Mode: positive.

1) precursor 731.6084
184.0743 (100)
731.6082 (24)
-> Level 3: SM 36:1;O2 | C41H83N2O6P | [M+H]+. RT 9.4 min.
Peak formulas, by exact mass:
  184.0743 = C5H15NO4P+
  731.6082 = C41H84N2O6P+ precursor

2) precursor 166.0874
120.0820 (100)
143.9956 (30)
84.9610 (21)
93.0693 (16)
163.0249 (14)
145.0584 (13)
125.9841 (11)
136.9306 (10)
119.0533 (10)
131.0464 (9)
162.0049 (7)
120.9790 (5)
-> Ion formula C9H12NO2+; adduct and structure open. Estimated probability 0.99. RT 1.7 min.
Structure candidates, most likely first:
  Cinnamic acid, O=C(O)C=Cc1ccccc1 as [M+NH4]+, p=0.30
  2,3,5,6-tetrahydro-1H-indole-2-carboxylic acid, O=C(O)C1CC2=CCCC=C2N1 as [M+H]+, p=0.04
  none of these, p=0.66
Peak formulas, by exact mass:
  93.0693 = C7H9+ (loss of C2H3NO2)
  120.0820 = C8H10N+ (loss of CH2O2)

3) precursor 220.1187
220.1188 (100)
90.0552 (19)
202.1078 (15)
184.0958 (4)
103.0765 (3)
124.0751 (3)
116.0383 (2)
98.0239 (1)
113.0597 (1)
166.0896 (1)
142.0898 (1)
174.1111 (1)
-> Level 2: pantothenic acid | C9H17NO5 | [M+H]+ | CC(C)(CO)C(O)C(=O)NCCC(=O)O. Class: Organic oxygen compounds / Organooxygen compounds. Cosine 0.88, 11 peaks. RT 1.7 min.
Peak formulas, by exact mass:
  90.0552 = C3H8NO2+
  98.0239 = C4H4NO2+
  103.0765 = C5H11O2+
  124.0751 = C7H10NO+ (loss of C2H8O4)
  202.1078 = C9H16NO4+ (loss of H2O)
  220.1188 = C9H18NO5+ precursor

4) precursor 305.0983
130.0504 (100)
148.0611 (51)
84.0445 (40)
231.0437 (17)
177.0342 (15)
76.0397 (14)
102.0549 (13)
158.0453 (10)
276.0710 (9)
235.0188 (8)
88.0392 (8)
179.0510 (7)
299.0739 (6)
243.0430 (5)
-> Ion formula C11H17N2O8+; adduct and structure open. Estimated probability 0.93. RT 0.6 min.
Peak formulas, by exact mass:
  76.0397 = C2H6NO2+
  84.0445 = C4H6NO+
  88.0392 = C3H6NO2+
  102.0549 = C4H8NO2+
  130.0504 = C5H8NO3+
  148.0611 = C5H10NO4+
  158.0453 = C6H8NO4+
  276.0710 = C10H14NO8+ (loss of CH3N)

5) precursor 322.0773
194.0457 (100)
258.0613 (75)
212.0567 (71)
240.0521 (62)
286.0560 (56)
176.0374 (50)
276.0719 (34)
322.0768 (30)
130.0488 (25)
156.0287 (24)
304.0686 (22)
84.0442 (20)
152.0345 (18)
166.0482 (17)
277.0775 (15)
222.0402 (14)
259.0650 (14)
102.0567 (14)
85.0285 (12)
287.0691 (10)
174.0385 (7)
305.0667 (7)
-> Ion C11H16NO10+, likely [M+H]+ of C11H15NO10; structure open. Likely class: Carboxylic acids and derivatives. Estimated probability 0.92. RT 0.5 min.
Structure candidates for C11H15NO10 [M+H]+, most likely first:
  O=C(O)CCC(NC(=O)CC(O)(CC(=O)O)C(=O)O)C(=O)O, p=0.11
  O=C(O)CCC(NC(=O)C(O)(CC(=O)O)CC(=O)O)C(=O)O, p=0.06
  O=C(O)CCC(NC(C(=O)O)C(CC(=O)O)C(=O)O)C(=O)O (in silico), p=0.03
  none of these, p=0.80
Peak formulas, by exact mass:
  84.0442 = C4H6NO+
  85.0285 = C4H5O2+
  102.0567 = C4H8NO2+
  152.0345 = C7H6NO3+
  156.0287 = C6H6NO4+
  194.0457 = C9H8NO4+
  212.0567 = C9H10NO5+
  222.0402 = C10H8NO5+
  240.0521 = C10H10NO6+ (loss of CH6O4)
  258.0613 = C10H12NO7+ (loss of CH2O2 + H2O)
  276.0719 = C10H14NO8+ (loss of CH2O2)
  286.0560 = C11H12NO8+ (loss of 2 H2O)
  304.0686 = C11H14NO9+ (loss of H2O)
  322.0768 = C11H16NO10+ precursor

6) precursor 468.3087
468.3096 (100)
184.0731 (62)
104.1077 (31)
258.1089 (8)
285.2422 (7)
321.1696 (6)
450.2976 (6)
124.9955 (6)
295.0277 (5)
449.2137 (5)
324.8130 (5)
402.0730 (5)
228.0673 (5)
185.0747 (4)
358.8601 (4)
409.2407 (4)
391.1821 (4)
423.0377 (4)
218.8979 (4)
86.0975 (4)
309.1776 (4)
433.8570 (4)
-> Ion formula C22H47NO7P+; adduct and structure open. Likely class: Glycerophospholipids. Estimated probability 0.99. RT 3.6 min.
Peak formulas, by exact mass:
  86.0975 = C5H12N+
  104.1077 = C5H14NO+
  184.0731 = C5H15NO4P+
  285.2422 = C17H33O3+
  409.2407 = C19H38O7P+ (loss of C3H9N)
  450.2976 = C22H45NO6P+ (loss of H2O)
  468.3096 = C22H47NO7P+ precursor

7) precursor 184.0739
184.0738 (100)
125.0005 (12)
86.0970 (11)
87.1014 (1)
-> Ion formula C5H15NO4P+; adduct and structure open. Likely class: Organic phosphoric acids and derivatives. May be an in-source fragment. Estimated probability 1.00. RT 0.3 min.
Peak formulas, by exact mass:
  86.0970 = C5H12N+ (loss of H3PO4)
  125.0005 = C2H6O4P+ (loss of C3H9N)
  184.0738 = C5H15NO4P+ precursor

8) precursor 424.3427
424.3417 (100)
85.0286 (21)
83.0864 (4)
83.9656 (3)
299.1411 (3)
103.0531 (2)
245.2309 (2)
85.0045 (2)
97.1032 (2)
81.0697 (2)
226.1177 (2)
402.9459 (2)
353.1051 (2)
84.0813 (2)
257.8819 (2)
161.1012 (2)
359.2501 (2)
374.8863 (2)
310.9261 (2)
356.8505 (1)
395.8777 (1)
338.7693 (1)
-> Ion formula C25H46NO4+; adduct and structure open. Likely class: Fatty Acyls. Estimated probability 0.98. RT 4.5 min.
Peak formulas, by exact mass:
  81.0697 = C6H9+
  83.0864 = C6H11+
  84.0813 = C5H10N+
  85.0286 = C4H5O2+
  424.3417 = C25H46NO4+ precursor

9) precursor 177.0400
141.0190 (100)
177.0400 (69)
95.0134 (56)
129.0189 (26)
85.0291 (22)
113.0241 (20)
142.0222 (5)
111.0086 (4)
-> Ascorbic acid, C6H8O6, [M+H]+, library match (level 2). SMILES O=C1OC(C(O)CO)C(O)=C1O. Class: Dihydrofurans. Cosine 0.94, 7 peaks. RT 0.3 min.
Peak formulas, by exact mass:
  85.0291 = C4H5O2+ (loss of C2H4O4)
  95.0134 = C5H3O2+ (loss of CH6O4)
  111.0086 = C5H3O3+ (loss of CH6O3)
  113.0241 = C5H5O3+ (loss of CH2O2 + H2O)
  129.0189 = C5H5O4+ (loss of CH4O2)
  141.0190 = C6H5O4+ (loss of 2 H2O)
  177.0400 = C6H9O6+ precursor

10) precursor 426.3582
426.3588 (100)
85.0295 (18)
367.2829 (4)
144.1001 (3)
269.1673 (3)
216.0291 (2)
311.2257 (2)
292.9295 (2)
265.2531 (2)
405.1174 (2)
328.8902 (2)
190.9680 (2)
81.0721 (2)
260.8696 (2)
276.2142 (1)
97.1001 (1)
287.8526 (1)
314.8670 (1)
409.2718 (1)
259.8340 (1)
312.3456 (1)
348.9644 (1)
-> Ion formula C25H48NO4+; adduct and structure open. Likely class: Fatty Acyls. Estimated probability 0.99. RT 5.0 min.
Peak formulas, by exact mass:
  85.0295 = C4H5O2+
  265.2531 = C18H33O+
  311.2257 = C18H31O4+
  426.3588 = C25H48NO4+ precursor

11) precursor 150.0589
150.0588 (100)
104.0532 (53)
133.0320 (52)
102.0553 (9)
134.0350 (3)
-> Ion formula C5H12NO2S+; adduct and structure open. Likely class: Carboxylic acids and derivatives. Estimated probability 1.00. RT 0.4 min.
Peak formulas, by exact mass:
  102.0553 = C4H8NO2+ (loss of CH4S)
  104.0532 = C4H10NS+ (loss of CH2O2)
  133.0320 = C5H9O2S+ (loss of NH3)
  150.0588 = C5H12NO2S+ precursor

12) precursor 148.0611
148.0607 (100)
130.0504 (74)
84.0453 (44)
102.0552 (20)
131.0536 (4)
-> glutamic acid, NC(CCC(=O)O)C(=O)O; C5H9NO4, [M+H]+. No standard was run. Likely class: Carboxylic acids and derivatives. Estimated probability 0.92. RT 0.3 min.
Structure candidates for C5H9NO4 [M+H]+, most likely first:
  glutamic acid, NC(CCC(=O)O)C(=O)O, p=0.92
  none of these, p=0.08
Peak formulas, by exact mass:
  84.0453 = C4H6NO+ (loss of CH2O2 + H2O)
  102.0552 = C4H8NO2+ (loss of CH2O2)
  130.0504 = C5H8NO3+ (loss of H2O)
  148.0607 = C5H10NO4+ precursor

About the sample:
Organism or sample type: Mus musculus
MS platform: maXis
Health: autism spectrum disorder model
Study: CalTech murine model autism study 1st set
